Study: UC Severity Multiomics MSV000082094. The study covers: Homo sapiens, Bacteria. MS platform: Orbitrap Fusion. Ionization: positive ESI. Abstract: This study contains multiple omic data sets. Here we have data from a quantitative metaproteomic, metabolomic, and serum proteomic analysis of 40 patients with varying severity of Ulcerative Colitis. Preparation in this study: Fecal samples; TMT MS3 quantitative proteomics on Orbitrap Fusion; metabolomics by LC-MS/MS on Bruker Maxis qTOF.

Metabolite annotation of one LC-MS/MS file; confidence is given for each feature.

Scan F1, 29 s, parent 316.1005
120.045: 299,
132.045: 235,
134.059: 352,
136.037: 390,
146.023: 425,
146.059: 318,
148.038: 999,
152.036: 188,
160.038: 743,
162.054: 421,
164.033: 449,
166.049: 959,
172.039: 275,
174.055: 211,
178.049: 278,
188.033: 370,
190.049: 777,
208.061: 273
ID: Assigned ions: 190.049 C10H8NO3+, 188.033 C10H6NO3+, 166.049 C8H8NO3+, 162.054 C9H8NO2+, 160.038 C9H6NO2+, 148.038 C8H6NO2+. C13H18NO8+; most likely C13H17NO8 as [M+H]+. No structure assigned. Confidence 0.97.
Ranked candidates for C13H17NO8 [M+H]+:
- 11% O=C(O)c1cccc(O)c1NCC(=O)C(O)C(O)C(O)CO (in silico)
- 4% O=C(O)c1cccc(O)c1NCC1(O)OC(CO)C(O)C1O (in silico)
- 85% other

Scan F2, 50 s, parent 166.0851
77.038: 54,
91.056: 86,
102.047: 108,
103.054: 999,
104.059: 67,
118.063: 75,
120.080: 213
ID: Tentative: Phenylalanine (C9H11NO2, [M+H]+), c1cccc(CC(N)C(=O)O)c1, or a close isomer. Belongs to Organic acids and derivatives / Carboxylic acids and derivatives.

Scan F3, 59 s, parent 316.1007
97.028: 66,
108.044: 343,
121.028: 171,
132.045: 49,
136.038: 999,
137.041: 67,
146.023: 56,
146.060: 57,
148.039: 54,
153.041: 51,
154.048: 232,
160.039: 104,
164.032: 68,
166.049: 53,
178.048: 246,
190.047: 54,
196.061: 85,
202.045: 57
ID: Main product ions: 160.039 C9H6NO2+, 136.038 C7H6NO2+, 121.028 C7H5O2+, 108.044 C6H6NO+. C13H18NO8+; most likely C13H17NO8 as [M+H]+. No structure assigned. Confidence 0.98.
Ranked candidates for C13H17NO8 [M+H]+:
- 18% O=C(O)c1cc(NC2OC(CO)C(O)C(O)C2O)ccc1O
- 4% O=C(O)c1cccc(O)c1NC1OC(CO)C(O)C(O)C1O (in silico)
- 78% other

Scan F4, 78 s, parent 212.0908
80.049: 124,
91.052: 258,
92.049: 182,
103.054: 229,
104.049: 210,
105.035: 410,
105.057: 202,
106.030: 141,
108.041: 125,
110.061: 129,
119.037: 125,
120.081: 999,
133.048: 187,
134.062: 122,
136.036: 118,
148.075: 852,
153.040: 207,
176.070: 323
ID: Assigned ions: 176.070 C10H10NO2+, 148.075 C9H10NO+, 120.081 C8H10N+, 104.049 C7H6N+, 103.054 C8H7+, 92.049 C6H6N+. C10H14NO4+; most likely C10H13NO4 as [M+H]+. No structure assigned. Confidence 0.96.

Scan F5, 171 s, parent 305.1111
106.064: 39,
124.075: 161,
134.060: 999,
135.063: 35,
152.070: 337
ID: C15H17N2O5+; most likely C15H16N2O5 as [M+H]+. No structure assigned. Likely class: Pyridines and derivatives. Confidence 0.93.

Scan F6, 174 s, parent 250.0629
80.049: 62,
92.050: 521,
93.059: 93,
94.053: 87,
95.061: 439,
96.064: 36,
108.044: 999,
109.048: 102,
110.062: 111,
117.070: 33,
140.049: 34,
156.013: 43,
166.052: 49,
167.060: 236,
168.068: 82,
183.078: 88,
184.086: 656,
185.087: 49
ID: C11H11N3O2S, [M+H]+: Sulfapyridine or an isomer (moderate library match). N(c1ccccn1)S(=O)(=O)c1ccc(N)cc1. (Benzenoids > Benzene and substituted derivatives)

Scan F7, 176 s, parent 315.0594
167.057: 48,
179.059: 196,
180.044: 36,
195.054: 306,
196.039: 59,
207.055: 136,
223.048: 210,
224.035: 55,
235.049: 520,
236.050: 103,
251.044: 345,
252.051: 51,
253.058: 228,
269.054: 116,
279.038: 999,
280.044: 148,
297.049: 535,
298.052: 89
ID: Main product ions: 297.049 C15H9N2O5+, 195.054 C12H7N2O+, 179.059 C12H7N2+. C15H11N2O6+; most likely C15H10N2O6 as [M+H]+. No structure assigned. Confidence 0.97.

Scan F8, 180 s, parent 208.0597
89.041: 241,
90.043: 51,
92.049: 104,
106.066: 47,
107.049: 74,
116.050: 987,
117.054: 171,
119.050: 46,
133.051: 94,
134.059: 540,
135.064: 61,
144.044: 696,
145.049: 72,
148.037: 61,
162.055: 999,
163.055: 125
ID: C10H10NO4+; most likely C10H9NO4 as [M+H]+. No structure assigned. Likely class: Indoles and derivatives. Confidence 0.97.
Ranked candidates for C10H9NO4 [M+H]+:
- 14% 2-(7-hydroxy-2-oxo-1,3-dihydroindol-3-yl)acetic acid, O=C(O)CC1C(=O)Nc2c(O)cccc21
- 5% 2-(6-hydroxy-2-oxo-1,3-dihydroindol-3-yl)acetic acid, O=C(O)CC1C(=O)Nc2cc(O)ccc21
- 3% 2-(5-hydroxy-2-oxo-1,3-dihydroindol-3-yl)acetic acid, O=C(O)CC1C(=O)Nc2ccc(O)cc21 (in silico)
- 78% other

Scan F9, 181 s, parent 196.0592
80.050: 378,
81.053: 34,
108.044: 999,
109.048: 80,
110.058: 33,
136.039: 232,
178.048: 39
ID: Assigned ions: 108.044 C6H6NO+, 80.050 C5H6N+. The ion is C9H10NO4+. Likely class: Benzene and substituted derivatives. Confidence 1.00.

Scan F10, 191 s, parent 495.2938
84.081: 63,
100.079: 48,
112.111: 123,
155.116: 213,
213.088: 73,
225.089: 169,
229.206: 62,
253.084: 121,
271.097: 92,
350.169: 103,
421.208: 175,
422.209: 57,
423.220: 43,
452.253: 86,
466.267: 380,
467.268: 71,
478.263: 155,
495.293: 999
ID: Fragments: 466.267 C27H36N3O4+, 452.253 C26H34N3O4+. C28H39N4O4+; most likely C28H38N4O4 as [M+H]+. No structure assigned. Confidence 0.95.
Ranked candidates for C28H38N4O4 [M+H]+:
- 8% O=C1CC2NCCCNCCCCN(CCCN1)C(=O)CCc1ccc(O)c(c1)Oc1ccc2cc1 (in silico)
- 3% O=C1CC2NCCCNCCCCN(CCCN1)C(=O)C(Cc1ccc(O)cc1)c1cc2ccc1O (in silico)
- 89% other

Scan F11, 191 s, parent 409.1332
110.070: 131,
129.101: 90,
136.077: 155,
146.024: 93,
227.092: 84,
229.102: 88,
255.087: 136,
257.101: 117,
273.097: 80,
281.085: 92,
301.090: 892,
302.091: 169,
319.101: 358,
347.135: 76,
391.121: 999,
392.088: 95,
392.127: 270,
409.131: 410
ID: Fragment formulas: 391.121 C16H14F3N8O+, 281.085 C12H11F2N4O2+, 257.101 C11H12F3N4+, 255.087 C13H11N4O2+, 136.077 C5H11FNO2+, 110.070 C5H8N3+. Formula only (level 4): C16H15F3N8O2, [M+H]+.

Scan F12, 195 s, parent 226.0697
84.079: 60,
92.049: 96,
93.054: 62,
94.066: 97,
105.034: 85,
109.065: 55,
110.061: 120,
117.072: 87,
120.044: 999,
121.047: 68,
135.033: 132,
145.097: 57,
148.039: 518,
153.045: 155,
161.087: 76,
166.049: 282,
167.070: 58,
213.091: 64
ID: Peaks explained: 166.049 C8H8NO3+, 148.039 C8H6NO2+, 120.044 C7H6NO+, 110.061 C6H8NO+. C10H12NO5+; most likely C10H11NO5 as [M+H]+. No structure assigned. Confidence 0.92.
Ranked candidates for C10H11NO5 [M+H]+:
- 17% O=C(O)CCNc1cc(C(=O)O)ccc1O (in silico)
- 83% other

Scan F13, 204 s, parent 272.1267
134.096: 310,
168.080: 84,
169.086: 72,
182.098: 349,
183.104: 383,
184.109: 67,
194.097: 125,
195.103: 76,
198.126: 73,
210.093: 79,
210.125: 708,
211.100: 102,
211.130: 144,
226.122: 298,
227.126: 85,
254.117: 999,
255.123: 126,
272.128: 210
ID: Assigned ions: 254.117 C16H16NO2+, 134.096 C9H12N+. C16H18NO3+; most likely C16H17NO3 as [M+H]+. No structure assigned. Confidence 0.86.

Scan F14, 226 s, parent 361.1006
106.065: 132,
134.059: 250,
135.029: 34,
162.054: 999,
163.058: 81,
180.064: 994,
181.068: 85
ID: Fragments: 180.064 C9H10NO3+, 162.054 C9H8NO2+. C17H17N2O7+; most likely C17H16N2O7 as [M+H]+. No structure assigned. Confidence 0.91.

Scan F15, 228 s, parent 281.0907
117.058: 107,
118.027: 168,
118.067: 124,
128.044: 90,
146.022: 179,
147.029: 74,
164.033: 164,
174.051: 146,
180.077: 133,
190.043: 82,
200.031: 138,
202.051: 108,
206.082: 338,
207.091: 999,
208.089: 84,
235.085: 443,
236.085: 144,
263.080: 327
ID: C16H13N2O3+; most likely C16H12N2O3 as [M+H]+. No structure assigned. Confidence 0.93.
Ranked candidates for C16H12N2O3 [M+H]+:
- 28% 2-hydroxy-5-(1H-indol-3-ylmethylideneamino)benzoic acid, O=C(O)c1cc(N=Cc2c[nH]c3ccccc23)ccc1O
- 5% O=C1C2Nc3ccccc3C2=Nc2ccccc2C1(O)O
- 67% other

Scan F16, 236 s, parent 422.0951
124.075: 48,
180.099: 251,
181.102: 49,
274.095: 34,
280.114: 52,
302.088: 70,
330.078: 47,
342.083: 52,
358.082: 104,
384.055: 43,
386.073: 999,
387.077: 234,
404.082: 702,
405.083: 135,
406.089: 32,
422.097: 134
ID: Formula only (level 4): ion C15H14F2N9O2S+; adduct uncertain.

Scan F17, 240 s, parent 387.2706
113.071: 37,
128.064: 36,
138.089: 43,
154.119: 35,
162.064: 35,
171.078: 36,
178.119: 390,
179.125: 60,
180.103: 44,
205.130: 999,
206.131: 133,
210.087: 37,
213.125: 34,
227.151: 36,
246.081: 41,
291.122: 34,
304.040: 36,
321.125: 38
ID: Peaks explained: 205.130 C10H18N2NaO+, 178.119 C9H17NNaO+. The ion is C20H36N4NaO2+. Confidence 0.98.

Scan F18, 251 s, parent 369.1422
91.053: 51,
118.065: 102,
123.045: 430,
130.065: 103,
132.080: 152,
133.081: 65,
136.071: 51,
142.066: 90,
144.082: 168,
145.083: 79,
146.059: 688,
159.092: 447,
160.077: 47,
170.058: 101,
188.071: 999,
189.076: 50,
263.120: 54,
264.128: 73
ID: C20H21N2O5+; most likely C20H20N2O5 as [M+H]+. No structure assigned. Likely class: Carboxylic acids and derivatives. Confidence 0.94.
Ranked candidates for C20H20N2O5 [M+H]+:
- 20% O=C(CCc1ccc(O)c(O)c1)NC(Cc1c[nH]c2ccccc12)C(=O)O (in silico)
- 80% other

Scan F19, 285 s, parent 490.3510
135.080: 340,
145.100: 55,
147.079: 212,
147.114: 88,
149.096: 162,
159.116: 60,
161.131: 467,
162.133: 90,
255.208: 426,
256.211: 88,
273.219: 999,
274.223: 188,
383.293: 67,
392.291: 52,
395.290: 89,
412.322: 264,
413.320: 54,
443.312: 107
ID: C29H48NO5+; most likely C29H47NO5 as [M+H]+. No structure assigned. Likely class: Steroids and steroid derivatives. Confidence 0.94.
Ranked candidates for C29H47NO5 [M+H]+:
- 10% CC(=O)OC1CC(CO)CNC12OC1CC3C4CCC5CC(O)CCC5(C)C4CCC3(C)C1C2C (in silico)
- 90% other

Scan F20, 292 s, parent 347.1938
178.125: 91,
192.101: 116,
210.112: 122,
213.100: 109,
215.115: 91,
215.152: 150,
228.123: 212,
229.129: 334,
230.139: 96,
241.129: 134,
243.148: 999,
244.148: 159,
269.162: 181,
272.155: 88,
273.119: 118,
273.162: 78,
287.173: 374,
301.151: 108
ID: Main product ions: 243.148 C15H19N2O+, 228.123 C11H18NO4+, 210.112 C11H16NO3+, 192.101 C11H14NO2+. C19H27N2O4+; most likely C19H26N2O4 as [M+H]+. No structure assigned. Confidence 0.92.

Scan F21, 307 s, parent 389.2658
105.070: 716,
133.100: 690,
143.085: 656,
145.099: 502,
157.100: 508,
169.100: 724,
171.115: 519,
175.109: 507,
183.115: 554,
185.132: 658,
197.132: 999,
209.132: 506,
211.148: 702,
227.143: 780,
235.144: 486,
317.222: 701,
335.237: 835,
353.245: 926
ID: Main product ions: 353.245 C24H33O2+, 335.237 C24H31O+, 227.143 C16H19O+, 197.132 C15H17+. The ion is C24H37O4+. Likely class: Steroids and steroid derivatives. Confidence 0.99.

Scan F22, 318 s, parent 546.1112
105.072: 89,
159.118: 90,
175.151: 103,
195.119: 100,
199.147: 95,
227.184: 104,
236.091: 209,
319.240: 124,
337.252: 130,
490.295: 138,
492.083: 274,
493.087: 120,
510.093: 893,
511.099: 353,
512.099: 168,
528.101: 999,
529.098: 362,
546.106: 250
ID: C27H20N3O10+; most likely C27H19N3O10 as [M+H]+. No structure assigned. Confidence 0.90.

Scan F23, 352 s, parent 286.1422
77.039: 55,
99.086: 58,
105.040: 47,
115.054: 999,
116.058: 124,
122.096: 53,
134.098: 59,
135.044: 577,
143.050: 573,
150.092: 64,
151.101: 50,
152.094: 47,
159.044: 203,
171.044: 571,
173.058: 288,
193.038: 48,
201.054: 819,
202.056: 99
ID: Assigned ions: 201.054 C12H9O3+, 171.044 C11H7O2+, 159.044 C10H7O2+, 143.050 C10H7O+, 135.044 C8H7O2+, 115.054 C9H7+. The ion is C17H20NO3+. Likely class: Benzodioxoles. Confidence 1.00.

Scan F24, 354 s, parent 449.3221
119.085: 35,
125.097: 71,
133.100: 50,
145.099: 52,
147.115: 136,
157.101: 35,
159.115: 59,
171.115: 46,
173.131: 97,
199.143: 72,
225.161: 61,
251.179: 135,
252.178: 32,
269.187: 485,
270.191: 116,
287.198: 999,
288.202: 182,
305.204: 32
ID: No annotation.

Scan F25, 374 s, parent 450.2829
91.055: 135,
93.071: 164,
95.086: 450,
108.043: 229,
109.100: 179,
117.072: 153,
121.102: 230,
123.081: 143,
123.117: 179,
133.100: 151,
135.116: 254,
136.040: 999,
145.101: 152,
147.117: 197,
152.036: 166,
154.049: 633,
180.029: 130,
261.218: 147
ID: The ion is C25H40NO6+. Confidence 0.94.

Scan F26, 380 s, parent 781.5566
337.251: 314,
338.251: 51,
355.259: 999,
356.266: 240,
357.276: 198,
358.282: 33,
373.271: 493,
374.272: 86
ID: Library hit: CC(CCC(=O)O)C1CCC2C3CC(=O)C4CC(O)CCC4(C)C3CCC12C; C24H38O4; [2M+H]+. Class: Steroids and steroid derivatives.

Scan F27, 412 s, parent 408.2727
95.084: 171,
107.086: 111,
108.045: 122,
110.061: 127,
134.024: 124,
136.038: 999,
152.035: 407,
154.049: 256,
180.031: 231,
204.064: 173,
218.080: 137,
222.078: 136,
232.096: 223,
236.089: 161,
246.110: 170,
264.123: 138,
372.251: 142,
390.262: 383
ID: The ion is C23H38NO5+. This ion alone may not settle the call. Confidence 0.90.

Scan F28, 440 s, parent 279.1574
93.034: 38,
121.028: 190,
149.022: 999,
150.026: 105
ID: Peaks explained: 149.022 C8H5O3+, 121.028 C7H5O2+. C16H23O4+; most likely C16H22O4 as [M+H]+. No structure assigned. Confidence 0.81.

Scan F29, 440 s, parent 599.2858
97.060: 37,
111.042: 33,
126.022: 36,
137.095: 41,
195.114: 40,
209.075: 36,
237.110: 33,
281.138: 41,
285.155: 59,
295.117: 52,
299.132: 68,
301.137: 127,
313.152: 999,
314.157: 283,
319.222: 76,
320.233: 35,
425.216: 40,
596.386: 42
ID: C34H39N4O6+; most likely C34H38N4O6 as [M+H]+. No structure assigned. Likely class: Tetrapyrroles and derivatives. Confidence 0.90.
Ranked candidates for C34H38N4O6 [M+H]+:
- 8% C=CC1=C(C)C(=Cc2[nH]c(Cc3[nH]c(C=C4NC(=O)C(C)=C4C=C)c(C)c3CCC(=O)O)c(CCC(=O)OC)c2C)NC1=O
- 7% C=CC1=C(C)C(=O)NC1=Cc1[nH]c(C(C)c2[nH]c(C=C3NC(=O)C(C)=C3C=C)c(C)c2CCC(=O)O)c(CCC(=O)O)c1C
- 5% C=CC1=C(C)C(=O)NC1=Cc1[nH]c(Cc2[nH]c(C=C3NC(=O)C(C)=C3C=C)c(C)c2CCC(=O)OC)c(CCC(=O)O)c1C
- 4% C=CC1=C(C)C(=Cc2[nH]c(Cc3[nH]c(C=C4NC(=O)C(C)=C4C=C)c(C)c3CCC(=O)OC)c(CCC(=O)O)c2C)NC1=O
- 3% C=CC1=C(C)C(=Cc2[nH]c(C(C)c3[nH]c(C=C4NC(=O)C(C)=C4C=C)c(C)c3CCC(=O)O)c(CCC(=O)O)c2C)NC1=O (in silico)
- 73% other
